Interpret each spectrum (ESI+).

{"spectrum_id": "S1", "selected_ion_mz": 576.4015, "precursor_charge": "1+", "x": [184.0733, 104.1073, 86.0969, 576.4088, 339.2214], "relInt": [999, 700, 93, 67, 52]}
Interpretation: Peaks explained: 184.0733 C5H15NO4P+, 104.1073 C5H14NO+, 86.0969 C5H12N+. Level 3: LPC 22:2 | C30H58NO7P | [M+H]+. RT 34.8 min.

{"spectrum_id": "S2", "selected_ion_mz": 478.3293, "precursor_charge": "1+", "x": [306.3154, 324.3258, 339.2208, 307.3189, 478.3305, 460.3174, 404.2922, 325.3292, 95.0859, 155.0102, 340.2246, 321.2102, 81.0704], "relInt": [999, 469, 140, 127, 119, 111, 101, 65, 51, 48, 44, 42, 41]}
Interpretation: Assigned ions: 404.2922 C21H43NO4P+, 306.3154 C21H40N+, 95.0859 C7H11+. [M+H]+ of LPE O-19:2, C24H48NO6P. (p = 0.92). RT 34.7 min.

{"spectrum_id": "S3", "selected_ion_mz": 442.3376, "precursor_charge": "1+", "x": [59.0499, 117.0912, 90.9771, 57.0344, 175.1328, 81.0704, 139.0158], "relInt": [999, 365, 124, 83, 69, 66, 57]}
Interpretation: Peaks explained: 117.0912 C6H13O2+, 59.0499 C3H7O+, 57.0344 C3H5O+. [M+NH4]+ of C21H44O8: PPG (7), CC(O)COC(C)COC(C)COC(C)COC(C)COC(C)COC(C)CO, or an isomer much like it. Likely class: Organooxygen compounds. (p = 0.93). RT 34.6 min.
Ranked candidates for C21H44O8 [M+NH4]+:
- PPG (7), CC(O)COC(C)COC(C)COC(C)COC(C)COC(C)COC(C)CO (34%)
- CC(O)COCC(C)OCC(C)OCC(C)OCC(C)OCC(C)OCC(C)O (6%)
- not listed (60%)

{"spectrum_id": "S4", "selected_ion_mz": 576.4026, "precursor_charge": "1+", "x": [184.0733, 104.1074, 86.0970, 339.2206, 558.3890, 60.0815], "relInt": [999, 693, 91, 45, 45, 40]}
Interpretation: Fragment formulas: 184.0733 C5H15NO4P+, 104.1074 C5H14NO+, 86.0970 C5H12N+. [M+H]+ of LPC 22:2, C30H58NO7P (rule-based lipid annotation). Double-bond position and branching are not determined. RT 34.7 min.

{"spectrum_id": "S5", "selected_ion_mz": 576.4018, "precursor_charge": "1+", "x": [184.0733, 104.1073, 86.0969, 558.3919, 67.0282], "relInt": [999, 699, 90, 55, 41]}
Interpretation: Assigned ions: 184.0733 C5H15NO4P+, 104.1073 C5H14NO+. Fragments are those of a lysophosphatidylcholine. Mass fits LPC 22:2, C30H58NO7P, as [M+H]+. Double-bond position and branching are not determined. RT 34.5 min.

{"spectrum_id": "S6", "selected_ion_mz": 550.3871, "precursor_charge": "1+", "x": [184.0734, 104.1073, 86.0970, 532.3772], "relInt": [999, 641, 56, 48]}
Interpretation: Main product ions: 532.3772 C28H55NO6P+, 184.0734 C5H15NO4P+, 104.1073 C5H14NO+, 86.0970 C5H12N+. lysophosphatidylcholine; LPC 20:1; C28H56NO7P; [M+H]+. RT 34.8 min.

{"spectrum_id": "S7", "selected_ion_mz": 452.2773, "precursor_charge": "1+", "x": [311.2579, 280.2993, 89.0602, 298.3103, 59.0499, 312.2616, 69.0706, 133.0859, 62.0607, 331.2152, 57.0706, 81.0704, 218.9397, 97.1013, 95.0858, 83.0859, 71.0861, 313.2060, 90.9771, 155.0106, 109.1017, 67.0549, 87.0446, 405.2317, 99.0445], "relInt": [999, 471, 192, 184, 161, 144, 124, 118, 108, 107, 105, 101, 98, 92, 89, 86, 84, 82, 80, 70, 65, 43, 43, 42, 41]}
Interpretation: Assigned ions: 311.2579 C19H35O3+, 298.3103 C19H40NO+, 89.0602 C4H9O2+, 59.0499 C3H7O+. Level 3: LPE 16:1 | C21H42NO7P | [M+H]+. RT 34.6 min.

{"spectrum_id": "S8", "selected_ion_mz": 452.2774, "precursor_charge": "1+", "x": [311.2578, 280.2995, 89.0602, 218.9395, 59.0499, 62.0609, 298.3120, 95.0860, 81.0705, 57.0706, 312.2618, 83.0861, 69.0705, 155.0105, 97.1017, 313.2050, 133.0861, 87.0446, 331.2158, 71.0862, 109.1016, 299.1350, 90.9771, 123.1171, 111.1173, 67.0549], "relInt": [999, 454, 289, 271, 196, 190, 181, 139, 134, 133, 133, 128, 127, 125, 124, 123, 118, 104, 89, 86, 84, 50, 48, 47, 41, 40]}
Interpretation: [M+H]+ of LPE 16:1, C21H42NO7P (rule-based lipid annotation). RT 34.7 min.

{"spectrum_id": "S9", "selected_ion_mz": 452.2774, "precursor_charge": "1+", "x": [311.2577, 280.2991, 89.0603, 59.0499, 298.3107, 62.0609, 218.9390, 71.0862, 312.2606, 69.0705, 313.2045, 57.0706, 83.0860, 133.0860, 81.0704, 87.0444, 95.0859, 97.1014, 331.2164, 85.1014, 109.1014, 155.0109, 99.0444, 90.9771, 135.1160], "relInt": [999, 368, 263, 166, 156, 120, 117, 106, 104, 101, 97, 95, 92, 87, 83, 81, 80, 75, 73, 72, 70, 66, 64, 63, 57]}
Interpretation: lysophosphatidylethanolamine; LPE 16:1; C21H42NO7P; [M+H]+. RT 34.8 min.

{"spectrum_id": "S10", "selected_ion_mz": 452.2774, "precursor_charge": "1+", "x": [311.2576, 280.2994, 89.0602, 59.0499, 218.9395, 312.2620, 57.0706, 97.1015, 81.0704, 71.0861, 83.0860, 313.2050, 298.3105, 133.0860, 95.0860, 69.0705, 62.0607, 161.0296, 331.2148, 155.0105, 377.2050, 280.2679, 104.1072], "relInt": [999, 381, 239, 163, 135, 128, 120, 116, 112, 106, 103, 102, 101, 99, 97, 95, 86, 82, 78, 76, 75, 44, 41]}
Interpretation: Assigned ions: 97.1015 C7H13+, 89.0602 C4H9O2+, 81.0704 C6H9+, 71.0861 C5H11+, 59.0499 C3H7O+, 57.0706 C4H9+. [M+H]+ of LPE 16:1, C21H42NO7P (rule-based lipid annotation). RT 34.9 min.

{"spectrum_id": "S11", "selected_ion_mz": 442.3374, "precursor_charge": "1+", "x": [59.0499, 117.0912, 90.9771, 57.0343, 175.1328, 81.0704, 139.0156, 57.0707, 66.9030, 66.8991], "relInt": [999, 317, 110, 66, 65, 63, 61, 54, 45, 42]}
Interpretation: Assigned ions: 117.0912 C6H13O2+, 59.0499 C3H7O+, 57.0343 C3H5O+. [M+NH4]+ of C21H44O8: PPG (7), CC(O)COC(C)COC(C)COC(C)COC(C)COC(C)COC(C)CO, or an isomer much like it. (p = 0.92). RT 34.9 min.
Ranked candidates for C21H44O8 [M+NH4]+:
- PPG (7), CC(O)COC(C)COC(C)COC(C)COC(C)COC(C)COC(C)CO (34%)
- CC(O)COCC(C)OCC(C)OCC(C)OCC(C)OCC(C)OCC(C)O (6%)
- not listed (60%)

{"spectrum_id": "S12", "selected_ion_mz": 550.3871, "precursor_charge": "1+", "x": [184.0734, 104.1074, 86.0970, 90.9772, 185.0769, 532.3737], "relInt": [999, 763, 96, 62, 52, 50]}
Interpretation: Main product ions: 184.0734 C5H15NO4P+, 104.1074 C5H14NO+, 86.0970 C5H12N+. [M+H]+ of LPC 20:1, C28H56NO7P (rule-based lipid annotation). RT 34.7 min.

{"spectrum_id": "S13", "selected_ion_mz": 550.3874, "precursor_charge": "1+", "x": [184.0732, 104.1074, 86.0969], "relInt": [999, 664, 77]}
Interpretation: Lipid: LPC 20:1 (C28H56NO7P, [M+H]+). RT 34.9 min.

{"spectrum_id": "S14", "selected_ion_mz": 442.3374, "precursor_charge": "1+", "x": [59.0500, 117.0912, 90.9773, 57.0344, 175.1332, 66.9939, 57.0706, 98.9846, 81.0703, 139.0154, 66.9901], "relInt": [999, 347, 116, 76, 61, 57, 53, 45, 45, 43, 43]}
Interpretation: [M+NH4]+ of C21H44O8: PPG (7), CC(O)COC(C)COC(C)COC(C)COC(C)COC(C)COC(C)CO, or an isomer much like it. (p = 0.92). RT 34.7 min.
Ranked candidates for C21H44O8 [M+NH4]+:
- PPG (7), CC(O)COC(C)COC(C)COC(C)COC(C)COC(C)COC(C)CO (34%)
- CC(O)COCC(C)OCC(C)OCC(C)OCC(C)OCC(C)OCC(C)O (6%)
- not listed (60%)

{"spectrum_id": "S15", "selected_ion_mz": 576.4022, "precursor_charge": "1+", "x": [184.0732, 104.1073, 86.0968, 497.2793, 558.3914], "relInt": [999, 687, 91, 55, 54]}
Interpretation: Fragments are those of a lysophosphatidylcholine. Mass fits LPC 22:2, C30H58NO7P, as [M+H]+. RT 35.0 min.

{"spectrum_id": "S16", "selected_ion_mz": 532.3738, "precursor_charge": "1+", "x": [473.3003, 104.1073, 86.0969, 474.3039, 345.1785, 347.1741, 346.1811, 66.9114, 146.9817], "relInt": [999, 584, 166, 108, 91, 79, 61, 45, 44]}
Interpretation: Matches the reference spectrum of LPC O-18:0: C26H56NO6P, ion [M+Na]+. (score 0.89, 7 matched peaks). RT 34.6 min.

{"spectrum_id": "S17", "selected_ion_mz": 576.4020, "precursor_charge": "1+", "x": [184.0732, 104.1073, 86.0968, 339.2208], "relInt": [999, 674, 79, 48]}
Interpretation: Lipid: LPC 22:2 (C30H58NO7P, [M+H]+). Double-bond position and branching are not determined. RT 34.8 min.

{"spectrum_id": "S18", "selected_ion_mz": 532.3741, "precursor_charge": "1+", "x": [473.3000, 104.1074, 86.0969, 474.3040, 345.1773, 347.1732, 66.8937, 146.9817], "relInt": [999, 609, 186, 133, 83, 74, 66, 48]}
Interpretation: Main product ions: 473.3000 C23H47NaO6P+, 104.1074 C5H14NO+. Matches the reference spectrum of LPC O-18:0: C26H56NO6P, ion [M+Na]+. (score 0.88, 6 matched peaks). RT 34.7 min.

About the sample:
Organism: Bathymodiolus puteoserpentis
MS platform: Q Exactive
Preparation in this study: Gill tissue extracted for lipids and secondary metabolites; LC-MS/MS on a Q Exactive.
Sample: material: gill tissue
Title: Bathymodiolus comp
